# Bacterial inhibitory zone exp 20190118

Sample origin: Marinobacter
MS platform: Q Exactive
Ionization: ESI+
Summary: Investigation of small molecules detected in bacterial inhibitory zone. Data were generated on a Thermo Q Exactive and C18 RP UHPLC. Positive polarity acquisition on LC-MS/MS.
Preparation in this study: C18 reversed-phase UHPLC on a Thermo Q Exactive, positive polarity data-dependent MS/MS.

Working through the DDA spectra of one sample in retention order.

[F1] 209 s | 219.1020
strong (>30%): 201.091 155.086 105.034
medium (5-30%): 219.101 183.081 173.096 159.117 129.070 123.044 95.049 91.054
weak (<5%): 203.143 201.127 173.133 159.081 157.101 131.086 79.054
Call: Ion formula C13H15O3+; adduct and structure open. Estimated probability 1.00.
Peaks:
- 219.101 = precursor
- 201.091 = C13H13O2+
- 183.081 = C13H11O+
- 173.096 = C12H13O+
- 155.086 = C12H11+
- 129.070 = C10H9+
- 123.044 = C7H7O2+
- 105.034 = C7H5O+
- 95.049 = C6H7O+
- 91.054 = C7H7+
- 79.054 = C6H7+

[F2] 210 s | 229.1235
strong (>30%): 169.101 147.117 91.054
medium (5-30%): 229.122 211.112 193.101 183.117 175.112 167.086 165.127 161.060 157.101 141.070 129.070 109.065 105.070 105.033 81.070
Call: Ion formula C15H17O2+; adduct and structure open. Estimated probability 1.00.
Peaks:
- 229.122 = precursor
- 211.112 = C15H15O+
- 193.101 = C15H13+
- 183.117 = C14H15+
- 175.112 = C12H15O+
- 169.101 = C13H13+
- 167.086 = C13H11+
- 161.060 = C10H9O2+
- 157.101 = C12H13+
- 147.117 = C11H15+
- 141.070 = C11H9+
- 129.070 = C10H9+
- 109.065 = C7H9O+
- 105.070 = C8H9+
- 105.033 = C7H5O+
- 91.054 = C7H7+
- 81.070 = C6H9+

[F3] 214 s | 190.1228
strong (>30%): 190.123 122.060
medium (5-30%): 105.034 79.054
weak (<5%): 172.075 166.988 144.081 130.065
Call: Ion formula C12H16NO+; adduct and structure open. Likely class: Benzene and substituted derivatives. Estimated probability 1.00.
Peaks:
- 190.123 = precursor
- 122.060 = C7H8NO+
- 105.034 = C7H5O+
- 79.054 = C6H7+
